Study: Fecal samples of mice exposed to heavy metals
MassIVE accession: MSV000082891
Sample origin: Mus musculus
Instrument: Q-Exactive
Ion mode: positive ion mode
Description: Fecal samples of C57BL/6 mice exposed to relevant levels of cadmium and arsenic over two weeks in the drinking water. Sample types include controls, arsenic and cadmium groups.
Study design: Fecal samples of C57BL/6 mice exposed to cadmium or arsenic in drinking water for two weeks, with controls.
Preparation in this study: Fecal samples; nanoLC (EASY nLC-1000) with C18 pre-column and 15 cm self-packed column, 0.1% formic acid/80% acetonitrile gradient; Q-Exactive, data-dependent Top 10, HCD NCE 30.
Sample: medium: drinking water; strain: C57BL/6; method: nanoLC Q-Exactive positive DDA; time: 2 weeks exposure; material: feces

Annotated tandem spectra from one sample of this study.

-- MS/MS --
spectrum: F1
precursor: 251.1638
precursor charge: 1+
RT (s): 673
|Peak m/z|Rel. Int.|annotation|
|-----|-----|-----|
|67.0552|36|C5H7+|
|69.0708|23|C5H9+|
|79.0551|23|C6H7+|
|81.0343|100|C5H5O+|
|81.0707|81|C6H9+|
|91.0549|37|C7H7+|
|93.0706|32|C7H9+|
|95.0498|49|C6H7O+|
|95.0862|40|C7H11+|
|97.0654|16|C6H9O+|
|105.0705|51|C8H9+|
|107.0861|31|C8H11+|
|109.0654|23|C7H9O+|
|117.0703|14|C9H9+|
|119.0860|53|C9H11+|
|121.0653|33|C8H9O+|
|121.1016|40|C9H13+|
|123.0811|22|C8H11O+|
|123.1173|32|C9H15+|
|131.0860|51|C10H11+|
|133.1015|18|C10H13+|
|135.0809|15|C9H11O+|
|145.1016|36|C11H13+|
|147.1172|56|C11H15+|
|159.1173|15|C12H15+|
|173.1330|16|C13H17+|
|187.1122|15|C13H15O+|
|187.1487|37|C14H19+|
|191.1065|14|C12H15O2+|
|197.1331|14|C15H17+|
|205.1229|24|C13H17O2+|
|206.0814|18||
|215.1429|15|C15H19O+|
|233.1178|19||
|233.1541|35|C15H21O2+|
|251.1633|14|C15H23O3+ (precursor)|
Annotation: Composition C15H23O3+; not identified further. Confidence 1.00.

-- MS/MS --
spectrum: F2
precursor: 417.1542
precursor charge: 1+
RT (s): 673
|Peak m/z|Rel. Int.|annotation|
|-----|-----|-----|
|107.0497|6|C7H7O+|
|167.0706|100|C9H11O3+|
|173.0602|24|C11H9O2+|
|181.0500|20|C9H9O4+|
|205.0866|6|C12H13O3+|
|233.0813|12|C13H13O4+|
|235.0972|5|C13H15O4+|
|387.1447|6|C21H23O7+|
|417.1558|4|C22H25O8+ (precursor)|
Annotation: Composition C22H25O8+; not identified further. Confidence 0.99.
Candidates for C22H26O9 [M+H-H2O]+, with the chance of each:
Ciwujiatone, COc1cc(C(=O)C2COC(c3cc(OC)c(O)c(OC)c3)C2CO)cc(OC)c1O, p=34%
other, p=66%

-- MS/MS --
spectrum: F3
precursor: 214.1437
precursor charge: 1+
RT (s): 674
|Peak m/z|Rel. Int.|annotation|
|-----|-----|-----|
|57.0344|5|C3H5O+|
|67.0551|12|C5H7+|
|69.0707|5|C5H9+|
|81.0706|14|C6H9+|
|83.0498|5|C5H7O+|
|83.0862|7|C6H11+|
|91.0549|9|C7H7+|
|93.0705|16|C7H9+|
|95.0861|5|C7H11+|
|100.0763|7|C5H10NO+|
|105.0704|7|C8H9+|
|107.0860|25|C8H11+|
|109.0652|4|C7H9O+|
|109.1016|52|C8H13+|
|111.0809|33|C7H11O+|
|123.1172|11|C9H15+|
|126.0917|4|C7H12NO+|
|133.1015|79|C10H13+|
|135.1170|6|C10H15+|
|150.0911|4|C9H12NO+|
|151.1120|74|C10H15O+|
|168.1021|100|C9H14NO2+|
|168.1385|94|C10H18NO+|
|168.1751|11||
|179.1070|16|C11H15O2+|
|186.0918|10||
|196.1334|16|C11H18NO2+|
|197.0750|6||
|197.1177|38|C11H17O3+|
Annotation: Composition C11H20NO3+; not identified further. Confidence 1.00.

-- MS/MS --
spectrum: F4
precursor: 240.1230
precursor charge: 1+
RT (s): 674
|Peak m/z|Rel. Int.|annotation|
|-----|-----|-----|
|69.0707|4|C5H9+|
|84.0815|10|C5H10N+|
|86.0971|20|C5H12N+|
|95.0862|3|C7H11+|
|111.0447|3|C6H7O2+|
|113.0603|3|C6H9O2+|
|119.0861|3|C9H11+|
|123.0809|3|C8H11O+|
|126.0553|5|C6H8NO2+|
|194.0946|6||
|194.1180|62|C11H16NO2+|
|223.0606|8||
|240.1233|100|C12H18NO4+ (precursor)|
Annotation: C12H18NO4+; most likely C12H17NO4 as [M+H]+. No structure assigned. Class: Carboxylic acids and derivatives. Confidence 0.84.

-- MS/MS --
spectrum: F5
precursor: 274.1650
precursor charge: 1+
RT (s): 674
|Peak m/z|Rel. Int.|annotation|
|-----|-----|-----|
|81.0706|7|C6H9+|
|95.0862|9|C7H11+|
|101.0603|26|C5H9O2+|
|109.0653|19|C7H9O+|
|111.0446|25|C6H7O2+|
|111.0810|45|C7H11O+|
|113.0602|49|C6H9O2+|
|119.0858|6|C9H11+|
|123.0808|5|C8H11O+|
|130.0655|6||
|133.1014|6|C10H13+|
|137.0965|5|C9H13O+|
|137.1328|17|C10H17+|
|147.1173|9|C11H15+|
|151.1122|7|C10H15O+|
|159.0920|32||
|161.1327|12|C12H17+|
|165.1280|6|C11H17O+|
|169.0866|8|C9H13O3+|
|169.1224|13|C10H17O2+|
|175.1122|11|C12H15O+|
|179.1434|9|C12H19O+|
|181.0864|8|C10H13O3+|
|183.1383|8|C11H19O2+|
|184.0770|7||
|193.1229|79|C12H17O2+|
|202.0868|49||
|203.1074|13|C13H15O2+|
|210.1491|8|C12H20NO2+|
|211.1334|49|C12H19O3+|
|221.1176|69|C13H17O3+|
|228.1598|5|C12H22NO3+|
|229.1012|5||
|239.1282|100|C13H19O4+|
|257.1385|19|C13H21O5+|
|258.0769|5||
Annotation: Best ion formula, uncertain: C13H24NO5+. Confidence 0.63.

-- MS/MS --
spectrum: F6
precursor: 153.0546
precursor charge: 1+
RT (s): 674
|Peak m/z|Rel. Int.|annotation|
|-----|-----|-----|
|55.0187|5|C3H3O+|
|55.0552|8|C4H7+|
|57.0344|6|C3H5O+|
|65.0395|24|C5H5+|
|67.0551|12|C5H7+|
|69.0707|7|C5H9+|
|79.0550|36|C6H7+|
|81.0342|4|C5H5O+|
|81.0706|16|C6H9+|
|83.0499|10|C5H7O+|
|83.0859|6||
|91.0549|14|C7H7+|
|93.0341|63|C6H5O+|
|93.0705|92||
|95.0498|27|C6H7O+|
|95.0861|9||
|97.0290|10|C5H5O2+|
|97.0654|16|C6H9O+|
|107.0498|15|C7H7O+|
|107.0861|60||
|109.0653|11|C7H9O+|
|109.1018|16||
|110.0366|10||
|111.0446|100|C6H7O2+|
|111.0810|92||
|117.0701|7||
|125.0601|98|C7H9O2+|
|125.0965|37||
|135.0443|15|C8H7O2+|
|135.0808|37||
|135.1170|15||
|153.0549|80|C8H9O3+ (precursor)|
Annotation: Composition C8H9O3+; not identified further. Confidence 1.00.

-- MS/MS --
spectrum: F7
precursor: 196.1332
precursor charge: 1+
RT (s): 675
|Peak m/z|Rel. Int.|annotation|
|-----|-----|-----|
|67.0551|8|C5H7+|
|81.0706|10|C6H9+|
|83.0499|4|C5H7O+|
|91.0548|7|C7H7+|
|93.0706|13|C7H9+|
|95.0861|4|C7H11+|
|100.0764|4||
|105.0704|8|C8H9+|
|107.0861|30|C8H11+|
|109.1017|37|C8H13+|
|123.1172|7|C9H15+|
|133.1016|51|C10H13+|
|135.1172|54|C10H15+|
|137.0600|24|C8H9O2+|
|137.0964|6|C9H13O+|
|145.0287|8||
|146.0321|27||
|151.1122|32|C10H15O+|
|161.0964|18|C11H13O+|
|168.1387|20|C10H18NO+|
|177.0550|12||
|178.0585|79||
|179.1070|100|C11H15O2+|
Annotation: Composition C11H18NO2+; not identified further. Confidence 0.99. May be an in-source fragment of F3.

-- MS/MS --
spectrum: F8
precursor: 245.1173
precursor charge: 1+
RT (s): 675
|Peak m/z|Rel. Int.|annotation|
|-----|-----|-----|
|67.0551|9|C5H7+|
|69.0708|6|C5H9+|
|79.0550|6|C6H7+|
|81.0706|17|C6H9+|
|93.0705|15|C7H9+|
|95.0498|18|C6H7O+|
|95.0862|40|C7H11+|
|97.0655|26|C6H9O+|
|99.0447|9|C5H7O2+|
|105.0704|9|C8H9+|
|107.0861|30|C8H11+|
|109.0654|6|C7H9O+|
|113.0602|7|C6H9O2+|
|119.0860|12|C9H11+|
|121.0655|6|C8H9O+|
|121.1016|79|C9H13+|
|123.0808|7|C8H11O+|
|135.1172|26||
|139.0757|11|C8H11O2+|
|139.1121|9||
|143.0860|7|C11H11+|
|145.1015|22|C11H13+|
|149.0964|10|C10H13O+|
|151.0392|12|C8H7O3+|
|153.1277|7||
|163.1120|100|C11H15O+|
|167.1071|19||
|169.0863|44|C9H13O3+|
|181.1227|77||
|185.0966|41|C13H13O+|
|187.0759|9|C12H11O2+|
|191.1071|32|C12H15O2+|
|209.1177|19||
|227.1070|8|C15H15O2+|
|227.1284|23||
|245.1174|6|C15H17O3+ (precursor)|
Annotation: Composition C15H17O3+; not identified further. Confidence 0.93.

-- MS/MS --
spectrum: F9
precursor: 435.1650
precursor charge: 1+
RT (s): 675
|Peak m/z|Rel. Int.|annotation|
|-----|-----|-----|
|93.0553|7|C3H9O3+|
|107.0497|15|C7H7O+|
|124.0397|13||
|148.0608|6||
|167.0706|100|C9H11O3+|
|173.0600|4|C11H9O2+|
|181.0500|98|C9H9O4+|
|187.0758|11|C12H11O2+|
|189.0550|5|C11H9O3+|
|201.0553|8|C12H9O3+|
|205.0866|7|C12H13O3+|
|221.0812|8|C12H13O4+|
|233.0812|50|C13H13O4+|
|355.1183|7|C20H19O6+|
|417.1559|9|C22H25O8+|
Annotation: C22H27O9+; most likely C22H26O9 as [M+H]+. No structure assigned. Confidence 0.97.
Candidates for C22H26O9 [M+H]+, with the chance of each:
Ciwujiatone, COc1cc(C(=O)C2COC(c3cc(OC)c(O)c(OC)c3)C2CO)cc(OC)c1O, p=45%
COc1cc(C2OCC3C2COC3(O)c2cc(OC)c(O)c(OC)c2)cc(OC)c1O (in silico), p=3%
other, p=52%

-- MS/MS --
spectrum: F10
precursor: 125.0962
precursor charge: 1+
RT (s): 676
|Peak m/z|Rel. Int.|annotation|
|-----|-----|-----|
|53.0395|2|C4H5+|
|54.0349|8||
|55.0188|10|C3H3O+|
|55.0552|44|C4H7+|
|57.0343|3|C3H5O+|
|65.0393|2|C5H5+|
|67.0551|12|C5H7+|
|69.0343|25|C4H5O+|
|69.0708|19|C5H9+|
|79.0186|2||
|79.0550|33|C6H7+|
|81.0706|33|C6H9+|
|83.0499|21|C5H7O+|
|83.0862|8|C6H11+|
|84.0451|3||
|84.0816|4||
|91.0549|6|C7H7+|
|95.0497|3|C6H7O+|
|97.0291|13||
|97.0404|3||
|97.0654|20|C6H9O+|
|97.1019|25|C7H13+|
|105.0703|2||
|107.0498|4||
|107.0861|29|C8H11+|
|109.0652|2|C7H9O+|
|125.0965|100|C8H13O+ (precursor)|
Annotation: Formula only (level 4): ion C8H13O+; adduct uncertain.

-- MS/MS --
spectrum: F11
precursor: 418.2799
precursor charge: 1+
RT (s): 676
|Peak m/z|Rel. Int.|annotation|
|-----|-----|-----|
|60.0453|24|C2H6NO+|
|88.0400|27|C3H6NO2+|
|97.1018|4|C7H13+|
|99.0811|5|C6H11O+|
|106.0504|100|C3H8NO3+|
|125.0965|8|C8H13O+|
|132.0659|6|C5H10NO3+|
|167.0706|23|C9H11O3+|
|168.0739|15||
|181.0500|4|C9H9O4+|
|189.1126|5|C9H17O4+|
|202.1443|4|C10H20NO3+|
|228.1597|5|C12H22NO3+|
|236.1648|4||
|277.2169|7|C18H29O2+|
|282.1707|8||
|300.1812|23|C15H26NO5+|
|388.1479|5||
Annotation: C21H40NO7+; most likely C21H39NO7 as [M+H]+. No structure assigned. Confidence 0.93.

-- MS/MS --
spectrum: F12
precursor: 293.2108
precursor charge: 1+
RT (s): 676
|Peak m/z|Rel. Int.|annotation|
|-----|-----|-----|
|67.0551|18|C5H7+|
|69.0708|17|C5H9+|
|71.0864|19|C5H11+|
|79.0550|14|C6H7+|
|81.0343|14|C5H5O+|
|81.0707|24|C6H9+|
|91.0548|13|C7H7+|
|93.0705|20|C7H9+|
|95.0498|21|C6H7O+|
|95.0862|23|C7H11+|
|99.0811|21|C6H11O+|
|105.0705|24|C8H9+|
|107.0861|20|C8H11+|
|109.0653|11|C7H9O+|
|109.1017|12|C8H13+|
|119.0860|19|C9H11+|
|120.0813|9||
|121.1015|12|C9H13+|
|123.0809|38|C8H11O+|
|131.0859|10|C10H11+|
|133.1016|17|C10H13+|
|135.0810|9|C9H11O+|
|137.0462|30||
|145.1017|10|C11H13+|
|149.0964|9|C10H13O+|
|151.0759|16|C9H11O2+|
|151.1121|100|C10H15O+|
|159.1172|11|C12H15+|
|161.0966|10|C11H13O+|
|169.0984|9||
|177.1280|19|C12H17O+|
|197.0928|11||
|248.1403|31||
|257.1902|13|C18H25O+|
|275.2010|26|C18H27O2+|
|293.2094|14|C18H29O3+ (precursor)|
Annotation: Composition C18H29O3+; not identified further. Confidence 1.00.

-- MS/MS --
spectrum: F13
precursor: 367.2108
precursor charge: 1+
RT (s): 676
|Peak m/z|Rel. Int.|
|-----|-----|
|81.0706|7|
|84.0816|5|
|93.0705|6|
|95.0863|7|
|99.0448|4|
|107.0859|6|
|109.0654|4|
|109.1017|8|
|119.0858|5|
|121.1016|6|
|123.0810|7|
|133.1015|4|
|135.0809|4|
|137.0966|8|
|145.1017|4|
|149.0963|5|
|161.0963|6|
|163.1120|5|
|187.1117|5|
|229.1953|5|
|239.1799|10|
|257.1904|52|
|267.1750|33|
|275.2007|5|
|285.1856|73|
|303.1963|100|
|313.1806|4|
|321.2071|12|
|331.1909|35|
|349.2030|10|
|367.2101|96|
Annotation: Unknown.

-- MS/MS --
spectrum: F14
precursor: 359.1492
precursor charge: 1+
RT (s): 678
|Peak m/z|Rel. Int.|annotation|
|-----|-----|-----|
|131.0495|9|C9H7O+|
|137.0600|53|C8H9O2+|
|163.0756|42|C10H11O2+|
|175.0757|100|C11H11O2+|
|191.0707|20|C11H11O3+|
|205.0864|22|C12H13O3+|
|209.0814|13|C11H13O4+|
|217.0863|8|C13H13O3+|
|235.0969|25|C13H15O4+|
|299.1286|10|C18H19O4+|
Annotation: C20H23O6+; most likely C20H22O6 as [M+H]+. No structure assigned. Confidence 0.71.

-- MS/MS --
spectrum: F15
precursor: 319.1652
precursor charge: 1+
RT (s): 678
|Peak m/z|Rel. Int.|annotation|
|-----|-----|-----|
|124.0761|4|C7H10NO+|
|148.0759|100|C9H10NO+|
|166.0865|96|C9H12NO2+|
|194.0816|62|C10H12NO3+|
|231.1498|6|C14H19N2O+|
|259.1449|5|C15H19N2O2+|
|273.1603|22|C16H21N2O2+|
Annotation: C17H23N2O4+; most likely C17H22N2O4 as [M+H]+. No structure assigned. Confidence 0.86.

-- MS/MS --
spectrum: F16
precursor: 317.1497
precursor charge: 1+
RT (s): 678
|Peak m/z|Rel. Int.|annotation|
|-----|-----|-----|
|81.0705|4|C6H9+|
|95.0861|4|C7H11+|
|97.0655|6|C6H9O+|
|107.0860|4|C8H11+|
|121.1016|5|C9H13+|
|125.0964|5|C8H13O+|
|131.0495|8|C9H7O+|
|136.0760|5|C8H10NO+|
|148.0760|100|C9H10NO+|
|165.0914|14|C10H13O2+|
|166.0866|93|C9H12NO2+|
|177.0918|5|C11H13O2+|
|194.0817|74|C10H12NO3+|
|229.1341|9|C14H17N2O+|
|257.1290|7|C15H17N2O2+|
|271.1447|37|C16H19N2O2+|
|299.1402|10|C17H19N2O3+|
|300.1234|9|C17H18NO4+|
|317.1493|11|C17H21N2O4+ (precursor)|
Annotation: Composition C17H21N2O4+; not identified further. Confidence 0.99.

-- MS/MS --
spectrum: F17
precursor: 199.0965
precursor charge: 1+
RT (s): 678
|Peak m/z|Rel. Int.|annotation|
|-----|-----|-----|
|67.0551|14|C5H7+|
|69.0708|30|C5H9+|
|71.0500|10|C4H7O+|
|79.0550|13|C6H7+|
|81.0707|8|C6H9+|
|83.0863|8|C6H11+|
|85.0291|9|C4H5O2+|
|91.0550|13|C7H7+|
|93.0706|78|C7H9+|
|95.0498|30|C6H7O+|
|95.0862|38|C7H11+|
|97.0655|66|C6H9O+|
|99.0445|10|C5H7O2+|
|107.0861|21|C8H11+|
|109.1017|8|C8H13+|
|111.0446|16|C6H7O2+|
|111.0809|39|C7H11O+|
|111.1174|16|C8H15+|
|121.0653|18|C8H9O+|
|121.1016|21|C9H13+|
|123.0445|18|C7H7O2+|
|123.0809|31|C8H11O+|
|125.0964|8|C8H13O+|
|135.0808|35|C9H11O+|
|135.1170|14||
|139.0757|100|C8H11O2+|
|139.1119|22||
|140.0471|94|C7H8O3+•|
|141.0551|8|C7H9O3+|
|153.0916|21|C9H13O2+|
|155.0705|25|C8H11O3+|
|163.0756|16|C10H11O2+|
|163.1121|10||
|181.0868|13|C10H13O3+|
|181.1241|11||
|182.1182|9||
Annotation: C10H15O4+; most likely C10H14O4 as [M+H]+. No structure assigned. Confidence 0.85.

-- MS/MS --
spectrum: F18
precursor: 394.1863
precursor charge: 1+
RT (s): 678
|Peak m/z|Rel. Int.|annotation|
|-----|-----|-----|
|131.0494|5|C9H7O+|
|137.0600|35|C8H9O2+|
|163.0756|51|C10H11O2+|
|175.0756|100|C11H11O2+|
|191.0706|5|C11H11O3+|
|205.0864|11|C12H13O3+|
|209.0813|13|C11H13O4+|
|217.0862|8|C13H13O3+|
|235.0967|72|C13H15O4+|
Annotation: C20H28NO7+; most likely C20H24O7 as [M+NH4]+. No structure assigned. Confidence 0.99.
